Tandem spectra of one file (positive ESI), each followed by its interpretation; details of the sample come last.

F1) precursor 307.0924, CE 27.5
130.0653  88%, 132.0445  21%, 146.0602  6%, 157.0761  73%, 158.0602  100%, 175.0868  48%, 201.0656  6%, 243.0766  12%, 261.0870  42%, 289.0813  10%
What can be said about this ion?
Ion C14H15N2O6+, likely [M+H]+ of C14H14N2O6; structure open. (p = 0.98).
Fragment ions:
289.0813 C14H13N2O5+
261.0870 C13H13N2O4+
243.0766 C13H11N2O3+
201.0656 C11H9N2O2+
175.0868 C10H11N2O+
158.0602 C10H8NO+
157.0761 C10H9N2+
146.0602 C9H8NO+
132.0445 C8H6NO+
130.0653 C9H8N+

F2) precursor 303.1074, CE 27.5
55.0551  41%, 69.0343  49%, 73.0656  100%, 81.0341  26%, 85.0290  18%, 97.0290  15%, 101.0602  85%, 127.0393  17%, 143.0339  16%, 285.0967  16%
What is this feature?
Ion formula C13H19O8+; adduct and structure open. (p = 0.96).
Fragment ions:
285.0967 C13H17O7+
143.0339 C6H7O4+
127.0393 C6H7O3+
101.0602 C5H9O2+
97.0290 C5H5O2+
85.0290 C4H5O2+
81.0341 C5H5O+
73.0656 C4H9O+
69.0343 C4H5O+
55.0551 C4H7+

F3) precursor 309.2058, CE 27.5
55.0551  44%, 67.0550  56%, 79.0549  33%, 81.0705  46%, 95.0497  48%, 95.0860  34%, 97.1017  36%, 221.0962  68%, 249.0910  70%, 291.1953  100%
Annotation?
Ion formula C18H29O4+; adduct and structure open. (p = 0.99).
Fragment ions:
291.1953 C18H27O3+
97.1017 C7H13+
95.0860 C7H11+
95.0497 C6H7O+
81.0705 C6H9+
79.0549 C6H7+
67.0550 C5H7+
55.0551 C4H7+

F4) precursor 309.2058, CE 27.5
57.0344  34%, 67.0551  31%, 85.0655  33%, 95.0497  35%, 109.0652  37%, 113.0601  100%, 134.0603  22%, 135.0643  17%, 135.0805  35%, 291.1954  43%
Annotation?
Ion formula C18H29O4+; adduct and structure open. (p = 0.97).
Candidates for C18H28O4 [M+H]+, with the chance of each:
9-L1-PhytoP (LMFA02030005), CCC1=C(C=CC(O)CCCCCCCC(=O)O)CCC1=O 0.11
other 0.89
Fragment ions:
291.1954 C18H27O3+
135.0805 C9H11O+
113.0601 C6H9O2+
109.0652 C7H9O+
95.0497 C6H7O+
85.0655 C5H9O+
67.0551 C5H7+
57.0344 C3H5O+

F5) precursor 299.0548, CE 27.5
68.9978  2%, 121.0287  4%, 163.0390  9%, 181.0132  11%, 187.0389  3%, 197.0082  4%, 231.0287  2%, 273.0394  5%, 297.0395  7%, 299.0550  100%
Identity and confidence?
Ion formula C16H11O6+; adduct and structure open. Class: Flavonoids. (p = 1.00).
Fragment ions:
299.0550 C16H11O6+ precursor
273.0394 C14H9O6+
231.0287 C12H7O5+
197.0082 C8H5O6+
187.0389 C11H7O3+
181.0132 C8H5O5+
163.0390 C9H7O3+
121.0287 C7H5O2+
68.9978 C3HO2+

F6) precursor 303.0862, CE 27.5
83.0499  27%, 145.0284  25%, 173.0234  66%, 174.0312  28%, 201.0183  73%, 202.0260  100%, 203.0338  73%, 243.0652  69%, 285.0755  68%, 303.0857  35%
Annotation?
Ion C16H15O6+, likely [M+H]+ of C16H14O6; structure open. Class: Coumarins and derivatives. (p = 0.99).
Candidates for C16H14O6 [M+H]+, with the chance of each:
CC(C)(O)C(=O)COc1c2occc2cc2ccc(=O)oc12 (in silico) 0.05
C=C(C)C(COc1c2occc2cc2ccc(=O)oc12)OO 0.05
CC(C)(C=COc1c2occc2cc2ccc(=O)oc12)OO 0.03
other 0.87
Fragment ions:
303.0857 C16H15O6+ precursor
285.0755 C16H13O5+
243.0652 C14H11O4+
203.0338 C11H7O4+
202.0260 C11H6O4+•
174.0312 C10H6O3+•
145.0284 C9H5O2+
83.0499 C5H7O+

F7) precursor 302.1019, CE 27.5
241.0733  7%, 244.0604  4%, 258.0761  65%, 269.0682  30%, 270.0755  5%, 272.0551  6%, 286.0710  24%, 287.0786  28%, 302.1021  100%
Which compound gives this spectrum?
Ion C16H16NO5+, likely [M+H]+ of C16H15NO5; structure open. Class: Quinolines and derivatives. (p = 1.00).
Candidates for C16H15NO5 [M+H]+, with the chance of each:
Citpressine I, COc1cc(O)c2c(=O)c3ccc(O)c(OC)c3n(C)c2c1 0.22
1-hydroxy-3,5,6-trimethoxy-10H-acridin-9-one, COc1cc(O)c2c(=O)c3ccc(OC)c(OC)c3[nH]c2c1 0.04
grandisine I, COc1cc(O)c2c(=O)c3ccc(OC)c(O)c3n(C)c2c1 0.04
other 0.70
Fragment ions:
302.1021 C16H16NO5+ precursor
287.0786 C15H13NO5+•
286.0710 C15H12NO5+
272.0551 C14H10NO5+
270.0755 C15H12NO4+
269.0682 C15H11NO4+•
258.0761 C14H12NO4+
244.0604 C13H10NO4+
241.0733 C14H11NO3+•

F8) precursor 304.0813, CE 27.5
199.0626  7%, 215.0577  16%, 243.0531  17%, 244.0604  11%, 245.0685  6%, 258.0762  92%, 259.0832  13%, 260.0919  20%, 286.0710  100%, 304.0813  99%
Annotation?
Ion C15H14NO6+, likely [M+H]+ of C15H13NO6; structure open. (p = 0.84).
Fragment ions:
304.0813 C15H14NO6+ precursor
286.0710 C15H12NO5+
260.0919 C14H14NO4+
258.0762 C14H12NO4+
244.0604 C13H10NO4+
243.0531 C13H9NO4+•
215.0577 C12H9NO3+•

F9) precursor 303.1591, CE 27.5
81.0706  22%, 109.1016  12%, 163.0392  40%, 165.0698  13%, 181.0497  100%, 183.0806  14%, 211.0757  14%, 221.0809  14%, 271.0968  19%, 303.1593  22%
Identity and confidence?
Ion formula C18H23O4+; adduct and structure open. (p = 0.98).
Fragment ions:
303.1593 C18H23O4+ precursor
221.0809 C12H13O4+
183.0806 C13H11O+
181.0497 C9H9O4+
165.0698 C13H9+
163.0392 C9H7O3+
109.1016 C8H13+
81.0706 C6H9+

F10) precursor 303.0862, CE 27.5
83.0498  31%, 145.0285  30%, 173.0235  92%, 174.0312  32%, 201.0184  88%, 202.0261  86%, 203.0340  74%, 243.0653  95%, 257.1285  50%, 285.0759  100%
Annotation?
Ion C16H15O6+, likely [M+H]+ of C16H14O6; structure open. Class: Coumarins and derivatives. (p = 0.98).
Candidates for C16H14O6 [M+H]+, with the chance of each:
CC(C)(O)C(=O)COc1c2occc2cc2ccc(=O)oc12 (in silico) 0.05
C=C(C)C(COc1c2occc2cc2ccc(=O)oc12)OO 0.05
CC(C)(C=COc1c2occc2cc2ccc(=O)oc12)OO 0.03
other 0.87
Fragment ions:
285.0759 C16H13O5+
243.0653 C14H11O4+
203.0340 C11H7O4+
202.0261 C11H6O4+•
174.0312 C10H6O3+•
145.0285 C9H5O2+
83.0498 C5H7O+

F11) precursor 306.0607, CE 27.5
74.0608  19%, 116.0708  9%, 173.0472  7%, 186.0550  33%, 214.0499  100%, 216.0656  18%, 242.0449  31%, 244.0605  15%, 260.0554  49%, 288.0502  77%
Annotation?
Ion C14H12NO7+, likely [M+H]+ of C14H11NO7; structure open. (p = 0.85).
Candidates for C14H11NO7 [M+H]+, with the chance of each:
2-[(8-methoxy-2-oxochromen-3-yl)amino]but-2-enedioic acid, COc1cccc2cc(NC(=CC(=O)O)C(=O)O)c(=O)oc12 0.08
2-[(6-methoxy-2-oxochromen-3-yl)amino]but-2-enedioic acid, COc1ccc2oc(=O)c(NC(=CC(=O)O)C(=O)O)cc2c1 0.03
other 0.89
Fragment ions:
288.0502 C14H10NO6+
260.0554 C13H10NO5+
244.0605 C13H10NO4+
242.0449 C13H8NO4+
216.0656 C12H10NO3+
214.0499 C12H8NO3+
186.0550 C11H8NO2+

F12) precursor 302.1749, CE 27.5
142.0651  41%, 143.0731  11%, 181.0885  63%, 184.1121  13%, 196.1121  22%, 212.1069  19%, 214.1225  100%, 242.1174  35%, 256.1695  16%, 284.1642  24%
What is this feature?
Ion C18H24NO3+, likely [M+H]+ of C18H23NO3; structure open. Class: Indoles and derivatives. (p = 0.93).
Fragment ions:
284.1642 C18H22NO2+
256.1695 C17H22NO+
242.1174 C15H16NO2+
214.1225 C14H16NO+
212.1069 C14H14NO+
196.1121 C14H14N+
184.1121 C13H14N+
181.0885 C13H11N+•
143.0731 C10H9N+•
142.0651 C10H8N+

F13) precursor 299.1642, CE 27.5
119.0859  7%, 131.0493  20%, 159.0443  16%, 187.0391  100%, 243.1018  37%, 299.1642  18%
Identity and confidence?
Ion formula C19H23O3+; adduct and structure open. (p = 1.00).
Fragment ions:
299.1642 C19H23O3+ precursor
243.1018 C15H15O3+
187.0391 C11H7O3+
159.0443 C10H7O2+
131.0493 C9H7O+
119.0859 C9H11+

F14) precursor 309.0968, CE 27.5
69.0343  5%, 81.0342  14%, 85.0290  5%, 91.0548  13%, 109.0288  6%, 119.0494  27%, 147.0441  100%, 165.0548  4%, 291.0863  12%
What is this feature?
Ion formula C15H17O7+; adduct and structure open. Class: Cinnamic acids and derivatives. (p = 1.00).
Fragment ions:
291.0863 C15H15O6+
165.0548 C9H9O3+
147.0441 C9H7O2+
119.0494 C8H7O+
109.0288 C6H5O2+
91.0548 C7H7+
85.0290 C4H5O2+
81.0342 C5H5O+
69.0343 C4H5O+

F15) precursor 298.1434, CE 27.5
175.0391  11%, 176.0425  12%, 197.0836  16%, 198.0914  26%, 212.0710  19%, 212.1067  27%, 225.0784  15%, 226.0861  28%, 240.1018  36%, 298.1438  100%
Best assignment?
Ion C18H20NO3+, likely [M+H]+ of C18H19NO3; structure open. (p = 0.72).
Fragment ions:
298.1438 C18H20NO3+ precursor
240.1018 C15H14NO2+
226.0861 C14H12NO2+
225.0784 C14H11NO2+•
212.1067 C14H14NO+
212.0710 C13H10NO2+
198.0914 C13H12NO+
197.0836 C13H11NO+•
175.0391 C10H7O3+

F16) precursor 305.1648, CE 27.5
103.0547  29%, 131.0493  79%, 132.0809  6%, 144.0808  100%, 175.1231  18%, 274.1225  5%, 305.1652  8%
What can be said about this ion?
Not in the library, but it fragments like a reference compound (COc1ccc(C2c3[nH]c4ccccc4c3CCN2C(=O)C=Cc2ccccc2)cc1) offset by -104.0262 = -C7H4O. That gives C20H20N2O ([M+H]+). The formula is firmer than the structure.
Fragment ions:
305.1652 C20H21N2O+ precursor
274.1225 C19H16NO+
175.1231 C11H15N2+
144.0808 C10H10N+
132.0809 C9H10N+
131.0493 C9H7O+
103.0547 C8H7+

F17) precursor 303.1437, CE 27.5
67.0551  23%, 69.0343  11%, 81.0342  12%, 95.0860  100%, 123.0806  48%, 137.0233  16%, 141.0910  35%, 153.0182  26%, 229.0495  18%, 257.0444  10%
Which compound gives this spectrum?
Ion formula C14H23O7+; adduct and structure open. (p = 0.98).
Fragment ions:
153.0182 C7H5O4+
141.0910 C8H13O2+
137.0233 C7H5O3+
123.0806 C8H11O+
95.0860 C7H11+
81.0342 C5H5O+
69.0343 C4H5O+
67.0551 C5H7+

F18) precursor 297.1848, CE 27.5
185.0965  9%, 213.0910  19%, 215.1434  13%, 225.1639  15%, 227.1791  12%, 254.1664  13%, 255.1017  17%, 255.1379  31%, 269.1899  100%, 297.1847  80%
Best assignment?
Ion formula C20H25O2+; adduct and structure open. (p = 0.99).
Fragment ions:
297.1847 C20H25O2+ precursor
269.1899 C19H25O+
255.1379 C17H19O2+
254.1664 C18H22O+•
227.1791 C17H23+
225.1639 C17H21+
215.1434 C15H19O+
213.0910 C14H13O2+
185.0965 C13H13O+

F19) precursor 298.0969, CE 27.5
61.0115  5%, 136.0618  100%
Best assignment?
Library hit: 5'-methylthioadenosine; C11H15N5O3S; [M+H]+; c1nc2c(N)ncnc2n1C1OC(CSC)C(O)C1O. Class: 5-deoxyribonucleosides.
Fragment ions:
136.0618 C5H6N5+ protonated adenine
61.0115 C2H5S+

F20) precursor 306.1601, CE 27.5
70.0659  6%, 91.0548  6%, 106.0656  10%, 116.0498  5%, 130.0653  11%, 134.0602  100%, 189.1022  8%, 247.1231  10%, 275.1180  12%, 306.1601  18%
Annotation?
Ion C19H20N3O+, likely [M+H]+ of C19H19N3O; structure open. (p = 0.99).
Fragment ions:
306.1601 C19H20N3O+ precursor
275.1180 C18H15N2O+
247.1231 C17H15N2+
189.1022 C11H13N2O+
134.0602 C8H8NO+
130.0653 C9H8N+
116.0498 C8H6N+
106.0656 C7H8N+
91.0548 C7H7+
70.0659 C4H8N+

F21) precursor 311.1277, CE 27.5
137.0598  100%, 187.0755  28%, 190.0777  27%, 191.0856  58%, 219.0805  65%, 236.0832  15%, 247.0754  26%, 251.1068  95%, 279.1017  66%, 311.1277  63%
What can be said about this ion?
Ion formula C19H19O4+; adduct and structure open. (p = 1.00).
Fragment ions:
311.1277 C19H19O4+ precursor
279.1017 C18H15O3+
251.1068 C17H15O2+
247.0754 C17H11O2+
236.0832 C16H12O2+•
219.0805 C16H11O+
191.0856 C15H11+
190.0777 C15H10+•
187.0755 C12H11O2+
137.0598 C8H9O2+

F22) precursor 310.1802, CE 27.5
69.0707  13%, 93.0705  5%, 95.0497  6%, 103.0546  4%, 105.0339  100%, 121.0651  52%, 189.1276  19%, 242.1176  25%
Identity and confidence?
Ion formula C20H24NO2+; adduct and structure open. Class: Benzene and substituted derivatives. (p = 1.00).
Fragment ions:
242.1176 C15H16NO2+
189.1276 C13H17O+
121.0651 C8H9O+
105.0339 C7H5O+
103.0546 C8H7+
95.0497 C6H7O+
93.0705 C7H9+
69.0707 C5H9+

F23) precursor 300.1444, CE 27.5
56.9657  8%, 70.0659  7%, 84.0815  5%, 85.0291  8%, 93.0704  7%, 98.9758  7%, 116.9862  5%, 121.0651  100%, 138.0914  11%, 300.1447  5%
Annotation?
Ion C14H22NO6+, likely [M+H]+ of C14H21NO6; structure open. (p = 0.91).
Candidates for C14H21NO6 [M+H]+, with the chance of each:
NCCc1ccc(OC2OC(CO)C(O)C(O)C2O)cc1 (in silico) 0.15
other 0.85
Fragment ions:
300.1447 C14H22NO6+ precursor
138.0914 C8H12NO+
121.0651 C8H9O+
93.0704 C7H9+
85.0291 C4H5O2+
84.0815 C5H10N+
70.0659 C4H8N+

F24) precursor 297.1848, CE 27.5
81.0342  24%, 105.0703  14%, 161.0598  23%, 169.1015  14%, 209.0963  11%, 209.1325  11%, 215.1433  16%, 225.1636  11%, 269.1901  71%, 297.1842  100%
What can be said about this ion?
Ion formula C20H25O2+; adduct and structure open. (p = 0.99).
Fragment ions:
297.1842 C20H25O2+ precursor
269.1901 C19H25O+
225.1636 C17H21+
215.1433 C15H19O+
209.1325 C16H17+
209.0963 C15H13O+
169.1015 C13H13+
161.0598 C10H9O2+
105.0703 C8H9+
81.0342 C5H5O+

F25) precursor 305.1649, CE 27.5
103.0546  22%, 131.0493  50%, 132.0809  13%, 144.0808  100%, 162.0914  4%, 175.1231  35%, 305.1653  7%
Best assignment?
Ion C20H21N2O+, likely [M+H]+ of C20H20N2O; structure open. (p = 0.99).
Candidates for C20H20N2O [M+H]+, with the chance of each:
CN(CCc1c[nH]c2ccccc12)C(=O)C=Cc1ccccc1 (in silico) 0.17
other 0.83
Fragment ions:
305.1653 C20H21N2O+ precursor
175.1231 C11H15N2+
162.0914 C10H12NO+
144.0808 C10H10N+
132.0809 C9H10N+
131.0493 C9H7O+
103.0546 C8H7+

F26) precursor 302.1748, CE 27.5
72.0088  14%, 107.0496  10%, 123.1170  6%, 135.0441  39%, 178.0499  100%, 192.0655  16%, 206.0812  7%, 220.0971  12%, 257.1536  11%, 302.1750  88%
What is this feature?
Ion C18H24NO3+, likely [M+H]+ of C18H23NO3; structure open. Class: Prenol lipids. (p = 0.96).
Fragment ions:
302.1750 C18H24NO3+ precursor
257.1536 C17H21O2+
220.0971 C12H14NO3+
206.0812 C11H12NO3+
192.0655 C10H10NO3+
178.0499 C9H8NO3+
135.0441 C8H7O2+
123.1170 C9H15+
107.0496 C7H7O+
72.0088 C2H2NO2+

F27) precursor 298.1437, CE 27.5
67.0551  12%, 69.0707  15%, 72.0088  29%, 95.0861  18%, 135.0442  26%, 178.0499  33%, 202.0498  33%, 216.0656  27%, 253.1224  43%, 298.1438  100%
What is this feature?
Ion formula C18H20NO3+; adduct and structure open. (p = 0.96).
Fragment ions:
298.1438 C18H20NO3+ precursor
253.1224 C17H17O2+
216.0656 C12H10NO3+
202.0498 C11H8NO3+
178.0499 C9H8NO3+
135.0442 C8H7O2+
95.0861 C7H11+
72.0088 C2H2NO2+
69.0707 C5H9+
67.0551 C5H7+

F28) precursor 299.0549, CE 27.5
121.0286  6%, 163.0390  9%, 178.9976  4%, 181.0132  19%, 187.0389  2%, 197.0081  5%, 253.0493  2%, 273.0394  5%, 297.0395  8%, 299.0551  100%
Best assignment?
Ion formula C16H11O6+; adduct and structure open. Class: Flavonoids. (p = 1.00).
Fragment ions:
299.0551 C16H11O6+ precursor
273.0394 C14H9O6+
253.0493 C15H9O4+
197.0081 C8H5O6+
187.0389 C11H7O3+
181.0132 C8H5O5+
163.0390 C9H7O3+
121.0286 C7H5O2+

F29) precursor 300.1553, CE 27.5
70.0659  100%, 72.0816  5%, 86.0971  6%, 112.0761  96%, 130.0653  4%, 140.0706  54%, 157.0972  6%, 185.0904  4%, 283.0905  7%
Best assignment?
Ion C13H22N3O5+, likely [M+H]+ of C13H21N3O5; structure open. Class: Carboxylic acids and derivatives. (p = 0.95).
Candidates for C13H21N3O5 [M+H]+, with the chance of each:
COC(=O)C(CCC(N)=O)NC(=O)C1CCCN1C(C)=O (in silico) 0.20
other 0.80
Fragment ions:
157.0972 C7H13N2O2+
140.0706 C7H10NO2+
130.0653 C9H8N+
112.0761 C6H10NO+
86.0971 C5H12N+
72.0816 C4H10N+
70.0659 C4H8N+

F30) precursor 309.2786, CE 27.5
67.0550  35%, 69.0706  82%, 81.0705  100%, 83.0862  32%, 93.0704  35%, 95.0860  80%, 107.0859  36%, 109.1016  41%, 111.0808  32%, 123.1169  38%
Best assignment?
Ion formula C20H37O2+; adduct and structure open. Class: Fatty Acyls. (p = 1.00).
Fragment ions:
123.1169 C9H15+
111.0808 C7H11O+
109.1016 C8H13+
107.0859 C8H11+
95.0860 C7H11+
93.0704 C7H9+
83.0862 C6H11+
81.0705 C6H9+
69.0706 C5H9+
67.0550 C5H7+

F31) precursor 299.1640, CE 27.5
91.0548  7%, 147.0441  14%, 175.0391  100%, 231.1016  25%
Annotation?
Ion formula C19H23O3+; adduct and structure open. Class: Coumarins and derivatives. (p = 1.00).
Fragment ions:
231.1016 C14H15O3+
175.0391 C10H7O3+
147.0441 C9H7O2+
91.0548 C7H7+

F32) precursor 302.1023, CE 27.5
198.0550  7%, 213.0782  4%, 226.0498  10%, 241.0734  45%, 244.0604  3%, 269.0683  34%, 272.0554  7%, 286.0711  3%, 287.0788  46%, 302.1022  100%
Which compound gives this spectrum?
Ion C16H16NO5+, likely [M+H]+ of C16H15NO5; structure open. Class: Quinolines and derivatives. (p = 1.00).
Candidates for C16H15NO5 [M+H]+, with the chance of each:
Citpressine I, COc1cc(O)c2c(=O)c3ccc(O)c(OC)c3n(C)c2c1 0.15
grandisine I, COc1cc(O)c2c(=O)c3ccc(OC)c(O)c3n(C)c2c1 0.05
other 0.80
Fragment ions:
302.1022 C16H16NO5+ precursor
287.0788 C15H13NO5+•
286.0711 C15H12NO5+
272.0554 C14H10NO5+
269.0683 C15H11NO4+•
244.0604 C13H10NO4+
241.0734 C14H11NO3+•
226.0498 C13H8NO3+
198.0550 C12H8NO2+

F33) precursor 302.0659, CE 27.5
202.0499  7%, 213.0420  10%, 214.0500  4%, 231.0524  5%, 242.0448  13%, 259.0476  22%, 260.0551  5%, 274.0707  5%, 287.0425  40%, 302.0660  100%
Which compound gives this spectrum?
Ion C15H12NO6+, likely [M+H]+ of C15H11NO6; structure open. (p = 0.93).
Candidates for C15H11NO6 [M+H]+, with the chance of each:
COc1c(O)cc2oc3cc(C)ncc3c(=O)c2c1C(=O)O 0.06
COC1=C(O)C(=O)c2c(c(O)c3cc(C)ncc3c2O)C1=O (in silico) 0.04
COC1=C(O)C(=O)c2[nH]c3c(OC)cccc3c(=O)c2C1=O (in silico) 0.03
other 0.87
Fragment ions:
302.0660 C15H12NO6+ precursor
287.0425 C14H9NO6+•
274.0707 C14H12NO5+
260.0551 C13H10NO5+
259.0476 C13H9NO5+•
242.0448 C13H8NO4+
231.0524 C12H9NO4+•
214.0500 C12H8NO3+
213.0420 C12H7NO3+•
202.0499 C11H8NO3+

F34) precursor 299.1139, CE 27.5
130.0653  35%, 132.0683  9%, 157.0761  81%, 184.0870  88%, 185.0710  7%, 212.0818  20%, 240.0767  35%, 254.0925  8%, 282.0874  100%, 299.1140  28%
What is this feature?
Ion C15H15N4O3+, likely [M+H]+ of C15H14N4O3; structure open. (p = 0.92).
Fragment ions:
299.1140 C15H15N4O3+ precursor
282.0874 C15H12N3O3+
254.0925 C14H12N3O2+
240.0767 C13H10N3O2+
212.0818 C12H10N3O+
185.0710 C11H9N2O+
184.0870 C11H10N3+
157.0761 C10H9N2+
130.0653 C9H8N+

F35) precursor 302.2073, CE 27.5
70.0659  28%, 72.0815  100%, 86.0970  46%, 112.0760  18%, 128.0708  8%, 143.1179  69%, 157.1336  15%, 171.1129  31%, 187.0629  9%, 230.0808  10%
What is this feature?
Ion C14H28N3O4+, likely [M+H]+ of C14H27N3O4; structure open. (p = 0.96).
Candidates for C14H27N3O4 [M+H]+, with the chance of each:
Ala-Val-Ile, CCC(C)C(NC(=O)C(NC(=O)C(C)N)C(C)C)C(=O)O 0.17
Ala-Val-Leu, CC(C)CC(NC(=O)C(NC(=O)C(C)N)C(C)C)C(=O)O 0.12
other 0.71
Fragment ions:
171.1129 C8H15N2O2+
157.1336 C8H17N2O+
143.1179 C7H15N2O+
128.0708 C6H10NO2+
112.0760 C6H10NO+
86.0970 C5H12N+
72.0815 C4H10N+
70.0659 C4H8N+

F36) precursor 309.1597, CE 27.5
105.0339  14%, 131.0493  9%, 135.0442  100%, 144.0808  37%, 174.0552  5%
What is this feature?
Ion C19H21N2O2+, likely [M+H]+ of C19H20N2O2; structure open. (p = 0.94).
Candidates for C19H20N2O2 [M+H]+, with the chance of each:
N-[2-(1H-indol-3-yl)ethyl]-2-methoxy-N-methylbenzamide, COc1ccccc1C(=O)N(C)CCc1c[nH]c2ccccc12 0.30
N-[2-(1H-indol-3-yl)ethyl]-4-methoxy-N-methylbenzamide, COc1ccc(C(=O)N(C)CCc2c[nH]c3ccccc23)cc1 0.07
other 0.63
Fragment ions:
174.0552 C10H8NO2+
144.0808 C10H10N+
135.0442 C8H7O2+
131.0493 C9H7O+
105.0339 C7H5O+

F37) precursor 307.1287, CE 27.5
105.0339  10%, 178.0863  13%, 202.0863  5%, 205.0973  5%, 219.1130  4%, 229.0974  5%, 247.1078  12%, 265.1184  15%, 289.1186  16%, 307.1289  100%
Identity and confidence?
Ion formula C15H19N2O5+; adduct and structure open. (p = 0.98).
Fragment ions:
307.1289 C15H19N2O5+ precursor
289.1186 C15H17N2O4+
265.1184 C13H17N2O4+
247.1078 C13H15N2O3+
229.0974 C13H13N2O2+
219.1130 C12H15N2O2+
205.0973 C11H13N2O2+
202.0863 C12H12NO2+
178.0863 C10H12NO2+
105.0339 C7H5O+

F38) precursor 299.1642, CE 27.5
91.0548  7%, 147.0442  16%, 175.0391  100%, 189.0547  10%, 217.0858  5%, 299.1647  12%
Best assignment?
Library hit: 8-geranylumbelliferone; C19H22O3; [M+H]+; CC(C)=CCCC(C)=CCc1c(O)ccc2ccc(=O)oc12. Belongs to Lipids and lipid-like molecules > Prenol lipids.
Fragment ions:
299.1647 C19H23O3+ precursor
217.0858 C13H13O3+ (piece *C(C)=CCc1c(O)ccc2ccc(=O)oc12)
189.0547 C11H9O3+
175.0391 C10H7O3+ (piece *Cc1c(O)ccc2ccc(=O)oc12)
147.0442 C9H7O2+
91.0548 C7H7+ benzyl/tropylium

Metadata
Source given for the study: Citrus trifoliata
Instrument: Q Exactive
Data set: Reference metabolome of Citrus trifoliata, several tissues, redundant spectra removed
